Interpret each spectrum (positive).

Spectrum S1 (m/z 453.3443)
208.181:0.04 = C12H22N3+; 209.164:0.59 = C12H21N2O+; 210.167:0.06; 226.191:0.23 = C12H24N3O+; 227.175:0.11 = C12H23N2O2+; 228.159:0.26 = C12H22NO3+; 321.265:0.05; 322.249:0.95 = C18H32N3O2+; 323.252:0.16; 339.276:0.12; 340.259:0.14; 435.333:1.00 = C24H43N4O3+ (H2O lost); 436.336:0.26; 453.343:0.87 = precursor
-> Ion formula C24H45N4O4+; adduct and structure open. Class: Lactams. Confidence 0.98. Retention time: 200 s.

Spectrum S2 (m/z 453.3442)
209.164:0.74 = C12H21N2O+; 210.149:0.05 = C12H20NO2+; 210.167:0.06; 226.192:0.21 = C12H24N3O+; 227.175:0.10 = C12H23N2O2+; 228.160:0.16; 321.266:0.08; 322.249:1.00 = C18H32N3O2+; 323.252:0.15; 339.275:0.11 = C18H35N4O2+; 340.259:0.12 = C18H34N3O3+; 435.333:0.91 = C24H43N4O3+ (H2O lost); 436.336:0.30; 453.344:0.88 = precursor
-> Ion formula C24H45N4O4+; adduct and structure open. Confidence 0.98. Retention time: 202 s.

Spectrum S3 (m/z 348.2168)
145.098:0.03; 147.079:0.03 = C10H11O+; 151.077:0.03; 159.117:0.04 = C12H15+; 161.059:0.03 = C10H9O2+; 163.075:0.06 = C10H11O2+; 165.090:0.03 = C10H13O2+; 171.118:0.03; 176.143:0.39 = C12H18N+; 177.145:0.04; 189.091:0.03 = C12H13O2+; 194.081:0.05 = C10H12NO3+; 197.095:0.03; 215.107:0.05 = C14H15O2+; 234.146:0.05; 270.184:0.05 = C18H24NO+ (C2H6O3 lost); 302.211:0.08 = C19H28NO2+ (CH2O2 lost); 304.226:0.08 = C19H30NO2+ (CO2 lost); 316.191:0.10 = C19H26NO3+ (CH4O lost); 346.202:0.05; 346.238:0.05; 348.217:1.00 = precursor
-> Ion formula C20H30NO4+; adduct and structure open. Confidence 0.98. Retention time: 207 s.

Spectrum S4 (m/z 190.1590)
146.095:0.17 = C10H12N+ (C3H8 lost); 147.104:1.00 = C10H13N+•; 148.108:0.09; 160.113:0.09; 190.159:0.24 = precursor
-> Likely formula C13H19N ([M+H]+, ion C13H20N+). Confidence 0.96. Retention time: 208 s.
Ranked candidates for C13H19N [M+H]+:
2-butyl-5,6,7,8-tetrahydroquinoline, CCCCc1ccc2c(n1)CCCC2 11%
not listed 89%

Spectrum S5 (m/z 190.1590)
146.096:1.00 = C10H12N+ (C3H8 lost); 147.103:0.92 = C10H13N+•; 148.109:0.12; 149.083:0.11; 160.112:0.06 = C11H14N+ (C2H6 lost); 190.158:0.26 = precursor
-> Likely formula C13H19N ([M+H]+, ion C13H20N+). Confidence 0.95. Retention time: 214 s.
Ranked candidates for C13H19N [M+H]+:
2-butyl-5,6,7,8-tetrahydroquinoline, CCCCc1ccc2c(n1)CCCC2 11%
not listed 89%

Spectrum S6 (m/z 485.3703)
146.117:0.09 = C7H16NO2+; 209.164:0.12 = C12H21N2O+; 227.175:0.18 = C12H23N2O2+; 228.178:0.06; 242.175:0.33 = C13H24NO3+; 259.202:0.28 = C16H25N3+•; 322.251:0.12 = C23H32N+; 323.250:0.08; 340.261:0.12 = C23H34NO+; 354.274:0.10 = C19H36N3O3+; 355.115:0.06; 355.259:0.23 = C19H35N2O4+; 361.126:0.06; 372.286:0.52; 373.289:0.10; 406.153:0.06; 435.335:0.06; 453.342:0.11 = C24H45N4O4+ (CH4O lost); 467.359:0.12 = C25H47N4O4+ (H2O lost); 468.344:0.13 = C25H46N3O5+ (NH3 lost); 469.345:0.07; 485.370:1.00 = precursor
-> Likely formula C25H48N4O5 ([M+H]+, ion C25H49N4O5+). Confidence 0.94. Retention time: 215 s.
Ranked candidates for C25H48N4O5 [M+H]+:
COC(=O)CCCCCNC(=O)CCCCCNC(=O)CCCCCNC(=O)CCCCCN (in silico) 21%
not listed 79%

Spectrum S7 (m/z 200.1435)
157.089:0.09; 170.096:1.00 = C12H12N+ (C2H6 lost); 171.103:0.28; 200.143:0.13 = precursor
-> Likely formula C14H17N ([M+H]+, ion C14H18N+). Class: Quinolines and derivatives. Confidence 0.98. Retention time: 252 s.

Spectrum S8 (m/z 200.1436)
157.088:0.08; 170.096:1.00 = C12H12N+ (C2H6 lost); 171.103:0.26 = C12H13N+•; 200.143:0.12 = precursor
-> Likely formula C14H17N ([M+H]+, ion C14H18N+). Class: Quinolines and derivatives. Confidence 0.98. Retention time: 256 s.

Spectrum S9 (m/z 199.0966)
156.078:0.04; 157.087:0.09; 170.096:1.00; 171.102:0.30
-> No confident match or formula. Retention time: 258 s.

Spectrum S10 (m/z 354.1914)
145.100:0.80 = C11H13+; 146.096:0.70 = C10H12N+; 147.079:0.43 = C10H11O+; 157.100:0.56 = C12H13+; 159.079:0.31 = C11H11O+; 161.095:0.80 = C11H13O+; 166.086:0.93 = C9H12NO2+; 171.079:0.33 = C12H11O+; 173.095:0.50 = C12H13O+; 174.126:0.62 = C12H16N+; 175.112:0.39 = C12H15O+; 185.096:0.43 = C13H13O+; 191.105:0.33; 201.090:0.30; 202.123:1.00 = C13H16NO+; 205.121:0.33 = C13H17O2+; 206.118:0.36 = C12H16NO2+; 217.123:0.35 = C14H17O2+; 230.118:0.35; 234.149:0.61 = C14H20NO2+; 262.143:0.36 = C15H20NO3+ (C3H8O3 lost); 294.170:0.60 = C16H24NO4+ (C2H4O2 lost)
-> Likely formula C18H27NO6 ([M+H]+, ion C18H28NO6+). Class: Carboxylic acids and derivatives. Confidence 0.98. Retention time: 269 s.

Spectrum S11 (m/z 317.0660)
168.005:0.11 = C7H4O5+•; 186.016:0.05; 214.158:0.09; 229.182:0.06; 302.042:1.00 = C15H10O7+•; 303.045:0.15; 317.065:0.05 = precursor
-> Ion formula C16H13O7+; adduct and structure open. Class: Flavonoids. Confidence 1.00. Retention time: 304 s.

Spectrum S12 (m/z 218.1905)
145.089:0.04; 146.096:0.32 = C10H12N+ (C5H12 lost); 147.103:0.67 = C10H13N+•; 148.107:0.08; 160.112:0.12 = C11H14N+ (C4H10 lost); 161.108:0.05; 162.115:0.12; 174.128:0.28 = C12H16N+ (C3H8 lost); 175.135:0.88 = C12H17N+•; 176.140:0.15; 188.143:0.11 = C13H18N+ (C2H6 lost); 189.151:0.46 = C13H19N+•; 190.152:0.08; 218.190:1.00 = precursor
-> Likely formula C15H23N ([M+H]+, ion C15H24N+). Confidence 0.96. Retention time: 304 s.

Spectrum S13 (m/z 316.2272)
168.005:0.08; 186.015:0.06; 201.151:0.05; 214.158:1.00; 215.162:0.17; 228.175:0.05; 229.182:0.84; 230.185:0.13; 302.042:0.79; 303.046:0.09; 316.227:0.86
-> Not annotated. Retention time: 305 s.

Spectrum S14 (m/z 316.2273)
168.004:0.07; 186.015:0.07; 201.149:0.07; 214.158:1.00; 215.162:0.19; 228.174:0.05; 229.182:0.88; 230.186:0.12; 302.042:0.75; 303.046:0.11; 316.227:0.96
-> No annotation. Retention time: 306 s.

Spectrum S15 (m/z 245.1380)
145.065:0.05 = C10H9O+; 146.069:0.05; 149.096:0.08 = C10H13O+ (C2H8O4 lost); 151.073:0.06; 151.112:0.05 = C10H15O+ (C2H6O4 lost); 153.090:1.00 = C9H13O2+ (C3H8O3 lost); 154.092:0.11; 155.084:0.05; 163.078:0.10; 181.085:0.07 = C10H13O3+ (C2H8O2 lost)
-> Ion formula C12H21O5+; adduct and structure open. Confidence 0.94. Retention time: 345 s.

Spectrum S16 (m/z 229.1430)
151.111:1.00 = C10H15O+ (C2H6O3 lost); 152.114:0.10; 161.095:0.11 = C11H13O+ (CH8O3 lost); 179.106:0.10 = C11H15O2+ (CH6O2 lost)
-> Likely formula C12H20O4 ([M+H]+, ion C12H21O4+). Confidence 0.91. Retention time: 371 s.

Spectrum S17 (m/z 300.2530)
145.063:0.17; 145.100:0.06 = C11H13+; 147.079:0.15 = C10H11O+; 147.116:0.15 = C11H15+; 149.059:0.16; 149.094:0.15; 151.074:0.10 = C9H11O2+; 155.067:0.08; 159.117:0.09 = C12H15+; 161.021:0.06; 161.057:0.07; 161.097:0.09; 161.131:0.13 = C12H17+; 163.110:0.11 = C11H15O+; 165.091:0.20 = C10H13O2+; 172.133:1.00 = C9H18NO2+; 173.135:0.20; 175.112:0.07; 179.105:0.07; 189.130:0.07; 207.137:0.09; 208.107:0.07
-> Ion formula C17H34NO3+; adduct and structure open. Confidence 0.96. Retention time: 386 s.

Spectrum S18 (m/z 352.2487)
179.130:0.07; 204.138:0.10 = C13H18NO+; 206.117:0.10 = C12H16NO2+; 260.200:0.09 = C17H26NO+ (C3H8O3 lost); 288.196:0.70 = C18H26NO2+ (C2H8O2 lost); 289.200:0.08; 320.222:1.00 = C19H30NO3+ (CH4O lost); 321.226:0.16
-> Likely formula C20H33NO4 ([M+H]+, ion C20H34NO4+). Confidence 0.96. Retention time: 393 s.
Ranked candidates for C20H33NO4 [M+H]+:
CCCCCCCCCC1C(C(=O)OC)=C(C)NC(C)=C1C(=O)OC (in silico) 5%
C=C1CCCC2(C)CC3OC(=O)C(CN(C)CC(OC)OC)C3CC12 4%
CCCCCC(=O)C=CC1CCC(=O)N1CCCCCCC(=O)OC 3%
not listed 88%

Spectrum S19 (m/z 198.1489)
145.100:0.95 = C11H13+ (2 H2O + NH3 lost); 146.104:0.13; 147.089:0.07; 148.088:0.12 = C10H12O+•; 153.126:0.15 = C10H17O+ (CH3NO lost); 163.111:1.00 = C11H15O+ (H2O + NH3 lost); 164.114:0.10; 166.099:0.05; 181.122:0.82 = C11H17O2+ (NH3 lost); 182.125:0.09
-> Ion formula C11H20NO2+; adduct and structure open. Confidence 1.00. Retention time: 399 s.

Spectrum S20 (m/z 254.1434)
150.077:0.12 = C6H8N5+; 156.033:0.06; 156.058:0.24 = C6H10N3S+ (C5H10N2 lost); 170.049:0.04 = C5H8N5S+ (C6H12 lost); 198.080:1.00 = C7H12N5S+ (C4H8 lost); 199.082:0.06
-> [M+H]+, C11H19N5S, CSc1nc(NC2CC2)nc(NC(C)(C)C)n1, Irgarol [level 2]. Compound class: Organoheterocyclic compounds > Triazines. Retention time: 403 s.

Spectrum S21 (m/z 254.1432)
150.077:0.12 = C6H8N5+; 156.059:0.20 = C6H10N3S+ (C5H10N2 lost); 170.051:0.04; 198.080:1.00 = C7H12N5S+ (C4H8 lost); 199.083:0.05
-> Neutral formula C11H19N5S ([M+H]+); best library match Irgarol, SMILES CSc1nc(NC2CC2)nc(NC(C)(C)C)n1. Compound class: Organoheterocyclic compounds > Triazines. Retention time: 404 s.

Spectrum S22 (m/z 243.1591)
145.103:0.05; 147.080:0.05 = C10H11O+ (C3H12O3 lost); 147.116:1.00 = C11H15+ (C2H8O4 lost); 148.119:0.14; 149.096:0.45 = C10H13O+ (C3H10O3 lost); 150.102:0.05; 151.109:0.04; 157.101:0.05 = C12H13+ (CH10O4 lost); 165.127:0.36 = C11H17O+ (C2H6O3 lost); 166.129:0.04; 175.112:0.11; 193.121:0.08 = C12H17O2+ (CH6O2 lost)
-> Likely formula C13H22O4 ([M+H]+, ion C13H23O4+). Confidence 0.94. Retention time: 424 s.

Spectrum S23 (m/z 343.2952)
183.174:0.11 = C12H23O+; 240.232:1.00 = C15H30NO+; 241.235:0.15
-> Ion formula C19H39N2O3+; adduct and structure open. Class: Carboxylic acids and derivatives. Confidence 1.00. Retention time: 443 s.

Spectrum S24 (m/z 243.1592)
145.102:0.05 = C11H13+ (C2H10O4 lost); 147.080:0.08 = C10H11O+ (C3H12O3 lost); 147.116:1.00 = C11H15+ (C2H8O4 lost); 148.120:0.11; 149.095:0.09 = C10H13O+ (C3H10O3 lost); 151.114:0.05; 155.086:0.04 = C12H11+ (CH12O4 lost); 157.101:0.51 = C12H13+ (CH10O4 lost); 158.103:0.08; 165.128:0.11; 175.111:0.30 = C12H15O+ (CH8O3 lost)
-> Likely formula C13H22O4 ([M+H]+, ion C13H23O4+). Confidence 0.94. Retention time: 454 s.

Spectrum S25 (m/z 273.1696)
145.065:0.04 = C10H9O+; 145.100:0.56 = C11H13+; 146.104:0.06; 147.080:0.09 = C10H11O+; 147.115:0.06; 149.095:0.11; 153.126:1.00 = C10H17O+; 154.131:0.08; 155.085:0.05 = C12H11+; 163.111:0.71 = C11H15O+; 164.115:0.07; 165.091:0.22; 173.096:0.14 = C12H13O+; 181.122:0.39 = C11H17O2+ (C3H8O3 lost); 191.104:0.10
-> Likely formula C14H24O5 ([M+H]+, ion C14H25O5+). Confidence 0.99. Retention time: 468 s.

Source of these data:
Sample origin: Synechococcus sp.
Instrument: maXis
Material: seawater DOM plus 45 ug algae extract (high algae proportion)
Extract: PPL solid phase extract in 50% methanol
Method: positive mode, MS2, maXis
Data set: DOM LCMS Interlab Ring Trial - Lab 10
Keywords: Interlab DOM LCMS ring trial
Accession: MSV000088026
